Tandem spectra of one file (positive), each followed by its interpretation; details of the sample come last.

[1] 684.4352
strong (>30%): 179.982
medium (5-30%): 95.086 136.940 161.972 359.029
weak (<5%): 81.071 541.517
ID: Not annotated. Eluted at 21.5 min.

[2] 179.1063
strong (>30%): 59.050 [C3H7O+ (C8H8O lost)] 119.086 [C9H11+ (C2H4O2 lost)] 121.065 [C8H9O+ (C3H6O lost)] 161.096 [C11H13O+ (H2O lost)] 179.107 [precursor]
medium (5-30%): 133.065 [C9H9O+ (C2H6O lost)]
weak (<5%): 91.055 [C7H7+ (C4H8O2 lost)] 161.132
ID: Likely formula C11H14O2 ([M+H]+, ion C11H15O2+). Likely class: Organooxygen compounds. Eluted at 21.5 min.
Possible structures for C11H14O2 [M+H]+ (probability): 0.31 1-[4-(2-hydroxypropan-2-yl)phenyl]ethanone, CC(=O)c1ccc(C(C)(C)O)cc1 | 0.08 1-[3-(2-hydroxypropan-2-yl)phenyl]ethanone, CC(=O)c1cccc(C(C)(C)O)c1 | 0.61 not listed

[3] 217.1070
strong (>30%): 57.071 [C4H9+ (C6H8O5 lost)] 71.086 [C5H11+ (C5H6O5 lost)] 111.044 [C6H7O2+ (C4H10O3 lost)] 155.070 [C8H11O3+ (C2H6O2 lost)] 173.081 [C8H13O4+ (C2H4O lost)] 217.107 [precursor]
medium (5-30%): 83.050 [C5H7O+ (C5H10O4 lost)] 89.042 89.060 [C4H9O2+ (C6H8O3 lost)] 101.060 [C5H9O2+ (C5H8O3 lost)] 105.037 129.055 [C6H9O3+ (C4H8O2 lost)] 199.097 [C10H15O4+ (H2O lost)]
ID: The ion is C10H17O5+. Eluted at 22.0 min.

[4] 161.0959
strong (>30%): 133.065 [C9H9O+ (C2H4 lost)] 161.096 [precursor]
medium (5-30%): 119.086 [C9H11+ (C2H2O lost)]
weak (<5%): 91.055 [C7H7+ (C4H6O lost)] 105.070 [C8H9+ (C3H4O lost)] 133.101 [C10H13+ (CO lost)] 143.086 [C11H11+ (H2O lost)]
ID: The ion is C11H13O+. Eluted at 22.1 min.

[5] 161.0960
strong (>30%): 133.065 [C9H9O+ (C2H4 lost)] 161.096 [precursor]
medium (5-30%): 119.086 [C9H11+ (C2H2O lost)]
weak (<5%): 105.070 [C8H9+ (C3H4O lost)] 133.101 [C10H13+ (CO lost)]
ID: The ion is C11H13O+. Eluted at 22.6 min.

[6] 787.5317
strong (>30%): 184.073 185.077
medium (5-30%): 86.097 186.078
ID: No annotation. Eluted at 22.6 min.

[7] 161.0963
strong (>30%): 133.065 [C9H9O+ (C2H4 lost)] 161.096 [precursor]
medium (5-30%): 119.086 [C9H11+ (C2H2O lost)]
weak (<5%): 91.055 [C7H7+ (C4H6O lost)] 105.070 [C8H9+ (C3H4O lost)] 133.101 [C10H13+ (CO lost)]
ID: The ion is C11H13O+. Eluted at 23.2 min.

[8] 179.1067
strong (>30%): 59.050 [C3H7O+ (C8H8O lost)] 119.086 [C9H11+ (C2H4O2 lost)] 161.096 [C11H13O+ (H2O lost)] 179.107 [precursor]
medium (5-30%): 121.065 [C8H9O+ (C3H6O lost)] 133.065 [C9H9O+ (C2H6O lost)]
weak (<5%): 91.055 [C7H7+ (C4H8O2 lost)]
ID: Likely formula C11H14O2 ([M+H]+, ion C11H15O2+). Likely class: Organooxygen compounds. Eluted at 23.2 min.
Possible structures for C11H14O2 [M+H]+ (probability): 0.31 1-[4-(2-hydroxypropan-2-yl)phenyl]ethanone, CC(=O)c1ccc(C(C)(C)O)cc1 | 0.08 1-[3-(2-hydroxypropan-2-yl)phenyl]ethanone, CC(=O)c1cccc(C(C)(C)O)c1 | 0.61 not listed

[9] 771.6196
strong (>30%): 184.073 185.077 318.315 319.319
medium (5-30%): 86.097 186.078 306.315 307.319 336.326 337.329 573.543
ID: Unassigned. Eluted at 23.3 min.

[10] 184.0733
strong (>30%): 184.073 [precursor]
medium (5-30%): 60.082 [C3H10N+ (C2H5O4P lost)] 86.097 [C5H12N+ (H3PO4 lost)] 125.000 [C2H6O4P+ (C3H9N lost)]
ID: The ion is C5H15NO4P+. May be an in-source fragment. Eluted at 23.3 min.

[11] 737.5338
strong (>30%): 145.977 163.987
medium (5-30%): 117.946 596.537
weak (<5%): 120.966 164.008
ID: Unknown. Eluted at 23.5 min.

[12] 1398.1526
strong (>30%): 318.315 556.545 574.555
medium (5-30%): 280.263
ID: No confident match or formula. Eluted at 23.5 min.

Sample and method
Source given for the study: Bathymodiolus antarcticus|1684310
Acquired on: Q Exactive
Study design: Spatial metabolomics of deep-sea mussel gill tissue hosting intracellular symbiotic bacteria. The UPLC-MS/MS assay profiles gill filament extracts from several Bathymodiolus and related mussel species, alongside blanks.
Preparation in this study: Gill filament tissue extracts analysed by UPLC-MS/MS on a Q Exactive.
Run details: material: gill filament
Data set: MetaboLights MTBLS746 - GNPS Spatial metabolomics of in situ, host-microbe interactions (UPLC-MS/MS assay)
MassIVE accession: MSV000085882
